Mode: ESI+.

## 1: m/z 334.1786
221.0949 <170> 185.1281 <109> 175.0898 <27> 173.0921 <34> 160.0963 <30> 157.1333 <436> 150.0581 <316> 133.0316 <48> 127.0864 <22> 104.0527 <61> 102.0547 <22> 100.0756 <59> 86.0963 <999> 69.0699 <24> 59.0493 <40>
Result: Peaks explained: 157.1333 C8H17N2O+, 150.0581 C5H12NO2S+, 86.0963 C5H12N+. Ion C14H28N3O4S+, likely [M+H]+ of C14H27N3O4S; structure open. Class: Polypeptides. Estimated probability 0.99. It comes off at 3.7 min.
Ranked candidates for C14H27N3O4S [M+H]+: Ile-Ala-Met, CCC(C)C(N)C(=O)NC(C)C(=O)NC(CCSC)C(=O)O: 50%; not listed: 50%

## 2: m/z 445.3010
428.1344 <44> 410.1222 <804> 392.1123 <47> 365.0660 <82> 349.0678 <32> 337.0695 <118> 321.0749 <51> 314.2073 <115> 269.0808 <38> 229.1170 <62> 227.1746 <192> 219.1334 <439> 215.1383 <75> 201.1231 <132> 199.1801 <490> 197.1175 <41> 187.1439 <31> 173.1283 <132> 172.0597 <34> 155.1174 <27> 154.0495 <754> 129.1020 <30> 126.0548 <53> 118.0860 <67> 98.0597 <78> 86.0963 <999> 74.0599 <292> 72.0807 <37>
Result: Main product ions: 154.0495 C7H8NO3+, 86.0963 C5H12N+. Ion C21H41N4O6+, likely [M+H]+ of C21H40N4O6; structure open. Estimated probability 0.99. It comes off at 4.8 min.

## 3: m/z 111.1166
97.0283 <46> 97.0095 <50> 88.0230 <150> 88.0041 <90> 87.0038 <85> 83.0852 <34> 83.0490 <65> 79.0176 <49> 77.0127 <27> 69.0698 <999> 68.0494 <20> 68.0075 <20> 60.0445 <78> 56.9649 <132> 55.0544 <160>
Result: Main product ions: 69.0698 C5H9+, 55.0544 C4H7+. Composition C8H15+; not identified further. Estimated probability 1.00. It comes off at 4.2 min.

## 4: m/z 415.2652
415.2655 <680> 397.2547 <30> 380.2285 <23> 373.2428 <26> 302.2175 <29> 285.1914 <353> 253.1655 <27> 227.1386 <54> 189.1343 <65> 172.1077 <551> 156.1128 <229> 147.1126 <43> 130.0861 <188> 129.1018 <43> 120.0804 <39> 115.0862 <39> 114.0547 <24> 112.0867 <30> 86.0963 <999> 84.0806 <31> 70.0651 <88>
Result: Assigned ions: 285.1914 C13H25N4O3+, 172.1077 C7H14N3O2+, 156.1128 C7H14N3O+, 86.0963 C5H12N+. Ion C18H35N6O5+, likely [M+H]+ of C18H34N6O5; structure open. Class: Polypeptides. Estimated probability 0.97. It comes off at 4.0 min.

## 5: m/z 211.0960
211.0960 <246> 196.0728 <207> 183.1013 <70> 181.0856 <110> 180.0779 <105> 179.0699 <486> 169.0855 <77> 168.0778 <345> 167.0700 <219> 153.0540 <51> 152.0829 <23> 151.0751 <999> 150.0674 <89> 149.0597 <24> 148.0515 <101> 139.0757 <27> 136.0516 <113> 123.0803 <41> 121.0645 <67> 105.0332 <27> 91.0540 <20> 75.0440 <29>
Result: Assigned ions: 179.0699 C10H11O3+, 167.0700 C9H11O3+, 151.0751 C9H11O2+. Composition C11H15O4+; not identified further. Estimated probability 1.00. It comes off at 4.1 min.

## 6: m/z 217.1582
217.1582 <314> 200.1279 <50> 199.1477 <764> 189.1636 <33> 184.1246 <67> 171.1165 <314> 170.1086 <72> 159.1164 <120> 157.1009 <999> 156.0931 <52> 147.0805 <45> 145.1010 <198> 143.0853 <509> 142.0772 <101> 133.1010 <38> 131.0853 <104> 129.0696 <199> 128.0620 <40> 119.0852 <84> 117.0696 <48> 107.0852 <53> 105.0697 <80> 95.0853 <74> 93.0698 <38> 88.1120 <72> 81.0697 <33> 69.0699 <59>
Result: Fragment formulas: 199.1477 C15H19+, 171.1165 C13H15+, 157.1009 C12H13+, 145.1010 C11H13+, 143.0853 C11H11+, 129.0696 C10H9+. Composition C15H21O+; not identified further. Class: Prenol lipids. Estimated probability 1.00. It comes off at 4.2 min.

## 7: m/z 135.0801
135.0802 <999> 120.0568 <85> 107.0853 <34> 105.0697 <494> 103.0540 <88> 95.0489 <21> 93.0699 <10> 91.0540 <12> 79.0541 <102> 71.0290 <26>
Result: Main product ions: 105.0697 C8H9+, 79.0541 C6H7+. Composition C9H11O+; not identified further. Estimated probability 1.00. It comes off at 4.7 min.

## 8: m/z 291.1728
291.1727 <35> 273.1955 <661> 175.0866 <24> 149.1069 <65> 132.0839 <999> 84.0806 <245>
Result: Peaks explained: 149.1069 C9H13N2+, 132.0839 C6H14NS+, 84.0806 C5H10N+. Ion C13H27N2O3S+, likely [M+H]+ of C13H26N2O3S; structure open. Class: Carboxylic acids and derivatives. Estimated probability 0.99. It comes off at 4.0 min.

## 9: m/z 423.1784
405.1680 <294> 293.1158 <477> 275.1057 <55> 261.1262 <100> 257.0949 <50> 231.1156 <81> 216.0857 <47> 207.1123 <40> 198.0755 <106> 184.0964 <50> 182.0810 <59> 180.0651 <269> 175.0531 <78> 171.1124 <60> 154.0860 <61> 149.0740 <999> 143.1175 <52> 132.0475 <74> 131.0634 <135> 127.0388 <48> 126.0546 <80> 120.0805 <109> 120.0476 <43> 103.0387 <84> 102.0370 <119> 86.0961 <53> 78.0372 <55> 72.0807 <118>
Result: Assigned ions: 405.1680 C17H29N2O7S+, 293.1158 C11H21N2O5S+, 180.0651 C9H10NO3+, 149.0740 C5H13N2OS+. Ion C17H31N2O8S+, likely [M+H]+ of C17H30N2O8S; structure open. Estimated probability 0.97. It comes off at 4.0 min.
Ranked candidates for C17H30N2O8S [M+H]+: CC(C)(CO)C(O)C(=O)NCCC(=O)NCCSC(=O)CC(O)CCC(=O)O: 11%; CC(O)(CC(=O)O)CC(=O)SCCNC(=O)CCNC(=O)C(O)C(C)(C)CO (in silico): 5%; not listed: 84%

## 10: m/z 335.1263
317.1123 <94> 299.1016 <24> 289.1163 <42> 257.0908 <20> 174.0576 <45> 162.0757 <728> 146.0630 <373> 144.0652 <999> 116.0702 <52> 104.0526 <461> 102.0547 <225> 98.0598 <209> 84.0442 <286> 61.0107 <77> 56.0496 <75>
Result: Assigned ions: 162.0757 C6H12NO4+, 146.0630 C6H12NOS+, 144.0652 C6H10NO3+, 104.0526 C4H10NS+, 102.0547 C4H8NO2+, 84.0442 C4H6NO+. Ion C13H23N2O6S+, likely [M+H]+ of C13H22N2O6S; structure open. Class: Carboxylic acids and derivatives. Estimated probability 0.94. It comes off at 4.4 min.
Ranked candidates for C13H22N2O6S [M+H]+: COC(=O)C(CCC(=O)O)NC(=O)C(CCSC)NC(C)=O (in silico): 20%; not listed: 80%

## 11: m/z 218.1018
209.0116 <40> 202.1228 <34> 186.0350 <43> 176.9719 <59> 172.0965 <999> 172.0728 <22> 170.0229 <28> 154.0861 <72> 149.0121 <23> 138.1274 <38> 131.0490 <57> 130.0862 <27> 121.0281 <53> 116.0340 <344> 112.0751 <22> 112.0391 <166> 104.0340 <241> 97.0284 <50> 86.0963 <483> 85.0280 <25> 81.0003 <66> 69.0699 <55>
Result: Peaks explained: 172.0965 C8H14NO3+, 154.0861 C8H12NO2+, 116.0340 C4H6NO3+, 112.0391 C5H6NO2+, 104.0340 C3H6NO3+, 86.0963 C5H12N+. Ion C9H16NO5+, likely [M+H]+ of C9H15NO5; structure open. Class: Carboxylic acids and derivatives. Estimated probability 0.97. It comes off at 4.4 min.
Ranked candidates for C9H15NO5 [M+H]+: 2-[(2-carboxyacetyl)amino]-4-methylpentanoic acid, CC(C)CC(NC(=O)CC(=O)O)C(=O)O (in silico): 20%; not listed: 80%

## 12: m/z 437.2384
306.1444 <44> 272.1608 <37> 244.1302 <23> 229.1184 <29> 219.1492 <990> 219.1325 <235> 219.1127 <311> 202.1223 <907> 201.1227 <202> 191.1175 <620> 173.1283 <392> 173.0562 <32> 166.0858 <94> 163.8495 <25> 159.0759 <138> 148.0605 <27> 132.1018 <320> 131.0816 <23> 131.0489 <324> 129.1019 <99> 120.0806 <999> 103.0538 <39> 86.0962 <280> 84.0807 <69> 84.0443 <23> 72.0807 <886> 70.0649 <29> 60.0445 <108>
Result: Ion C21H33N4O6+, likely [M+H]+ of C21H32N4O6; structure open. Class: Polypeptides. Estimated probability 0.97. It comes off at 4.4 min.

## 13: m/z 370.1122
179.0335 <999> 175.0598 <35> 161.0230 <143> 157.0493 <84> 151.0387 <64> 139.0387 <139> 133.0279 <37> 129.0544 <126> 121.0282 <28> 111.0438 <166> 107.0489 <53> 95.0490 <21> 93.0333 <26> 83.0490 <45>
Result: Peaks explained: 179.0335 C9H7O4+, 161.0230 C9H5O3+, 111.0438 C6H7O2+. Composition C16H20NO9+; not identified further. Estimated probability 1.00. It comes off at 4.2 min.

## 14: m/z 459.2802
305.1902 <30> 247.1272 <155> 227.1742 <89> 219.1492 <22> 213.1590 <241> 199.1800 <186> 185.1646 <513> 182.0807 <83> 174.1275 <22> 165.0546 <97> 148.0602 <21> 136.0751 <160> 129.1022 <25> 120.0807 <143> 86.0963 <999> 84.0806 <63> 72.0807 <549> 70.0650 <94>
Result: Peaks explained: 185.1646 C10H21N2O+, 86.0963 C5H12N+, 72.0807 C4H10N+. Ion C21H39N4O7+, likely [M+H]+ of C21H38N4O7; structure open. Estimated probability 0.97. It comes off at 4.3 min.

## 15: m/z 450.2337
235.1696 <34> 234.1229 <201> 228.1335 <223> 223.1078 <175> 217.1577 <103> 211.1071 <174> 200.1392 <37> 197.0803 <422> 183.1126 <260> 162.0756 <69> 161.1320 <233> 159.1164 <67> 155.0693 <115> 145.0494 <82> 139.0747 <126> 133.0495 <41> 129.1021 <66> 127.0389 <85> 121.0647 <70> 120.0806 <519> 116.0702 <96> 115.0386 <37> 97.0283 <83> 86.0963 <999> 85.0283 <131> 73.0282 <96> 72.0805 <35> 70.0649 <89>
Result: Assigned ions: 120.0806 C8H10N+, 86.0963 C5H12N+. Composition C21H32N5O6+; not identified further. Class: Polypeptides. Estimated probability 0.99. It comes off at 4.4 min.

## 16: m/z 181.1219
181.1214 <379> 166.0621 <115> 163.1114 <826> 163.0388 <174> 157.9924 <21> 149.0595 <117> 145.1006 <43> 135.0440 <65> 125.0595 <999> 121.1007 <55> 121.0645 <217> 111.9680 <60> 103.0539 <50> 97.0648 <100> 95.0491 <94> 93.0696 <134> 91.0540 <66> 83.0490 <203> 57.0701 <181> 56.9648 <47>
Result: Fragment formulas: 163.1114 C11H15O+, 125.0595 C7H9O2+, 121.0645 C8H9O+. Composition C11H17O2+; not identified further. Estimated probability 0.99. It comes off at 4.7 min.

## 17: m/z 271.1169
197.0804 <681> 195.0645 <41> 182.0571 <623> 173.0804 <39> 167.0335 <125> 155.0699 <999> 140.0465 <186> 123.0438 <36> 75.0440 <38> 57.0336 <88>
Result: Peaks explained: 197.0804 C10H13O4+, 155.0699 C8H11O3+. Ion C13H19O6+, likely [M+H]+ of C13H18O6; structure open. Estimated probability 0.75. It comes off at 4.3 min.

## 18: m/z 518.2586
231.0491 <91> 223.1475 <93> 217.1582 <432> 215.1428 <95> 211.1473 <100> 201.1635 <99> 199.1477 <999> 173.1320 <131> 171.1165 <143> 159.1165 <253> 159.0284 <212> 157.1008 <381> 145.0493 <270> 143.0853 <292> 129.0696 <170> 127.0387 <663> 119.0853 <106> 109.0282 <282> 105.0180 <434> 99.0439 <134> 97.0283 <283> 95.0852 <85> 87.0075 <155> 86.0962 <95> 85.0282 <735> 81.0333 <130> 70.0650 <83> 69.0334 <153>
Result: Assigned ions: 199.1477 C15H19+, 127.0387 C6H7O3+, 85.0282 C4H5O2+. Composition C24H40NO11+; not identified further. Class: Prenol lipids. Estimated probability 1.00. It comes off at 4.8 min.

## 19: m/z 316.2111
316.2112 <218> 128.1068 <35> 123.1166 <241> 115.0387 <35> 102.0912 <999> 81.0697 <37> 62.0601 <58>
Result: Peaks explained: 123.1166 C9H15+, 102.0912 C5H12NO+, 62.0601 C2H8NO+. Ion C16H30NO5+, likely [M+H]+ of C16H29NO5; structure open. Class: Fatty Acyls. Estimated probability 0.91. It comes off at 3.8 min.
Ranked candidates for C16H29NO5 [M+H]+: COC(=O)CCC(=O)OCCN1C(C)(C)CC(O)CC1(C)C: 11%; CC1(C)CC(OC(=O)CCCC(=O)O)CC(C)(C)N1CCO (in silico): 3%; COC(=O)CCC(=O)OC1CC(C)(C)N(CCO)C(C)(C)C1 (in silico): 3%; not listed: 83%

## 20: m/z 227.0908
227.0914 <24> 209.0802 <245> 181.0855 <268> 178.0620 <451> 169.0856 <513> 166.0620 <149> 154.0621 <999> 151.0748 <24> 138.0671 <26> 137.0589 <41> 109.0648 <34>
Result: Peaks explained: 209.0802 C11H13O4+, 181.0855 C10H13O3+, 169.0856 C9H13O3+. Ion C11H15O5+, likely [M+H]+ of C11H14O5; structure open. Estimated probability 1.00. It comes off at 4.5 min.
Ranked candidates for C11H14O5 [M+H]+: 2-hydroxy-1-(3,4,5-trimethoxyphenyl)ethanone, COc1cc(C(=O)CO)cc(OC)c1OC: 33%; COc1cc(C(=O)CO)c(C)c(O)c1OC: 3%; not listed: 64%

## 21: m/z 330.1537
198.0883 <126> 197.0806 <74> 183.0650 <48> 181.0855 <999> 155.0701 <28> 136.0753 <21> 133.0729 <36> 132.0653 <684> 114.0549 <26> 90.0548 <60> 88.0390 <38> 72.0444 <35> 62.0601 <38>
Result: Fragments: 181.0855 C10H13O3+, 132.0653 C5H10NO3+. Composition C15H24NO7+; not identified further. Estimated probability 0.92. It comes off at 4.1 min.

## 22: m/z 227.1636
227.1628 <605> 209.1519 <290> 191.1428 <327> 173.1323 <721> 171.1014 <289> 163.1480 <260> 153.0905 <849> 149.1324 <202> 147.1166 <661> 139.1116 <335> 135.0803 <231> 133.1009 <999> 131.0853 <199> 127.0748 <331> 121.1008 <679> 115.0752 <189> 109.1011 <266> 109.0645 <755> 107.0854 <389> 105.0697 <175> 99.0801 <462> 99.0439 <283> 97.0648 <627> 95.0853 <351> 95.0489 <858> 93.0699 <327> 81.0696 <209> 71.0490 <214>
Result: Fragments: 133.1009 C10H13+, 95.0489 C6H7O+. Ion C13H23O3+, likely [M+H]+ of C13H22O3; structure open. Estimated probability 0.92. It comes off at 4.1 min.

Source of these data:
Sample origin: Nicotiana benthamiana
MS platform: Q Exactive
Preparation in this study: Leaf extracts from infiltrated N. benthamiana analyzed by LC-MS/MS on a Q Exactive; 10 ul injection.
Run details: treatment: no labeled substrate; genotype: expressing PmOMT4; material: leaf
Data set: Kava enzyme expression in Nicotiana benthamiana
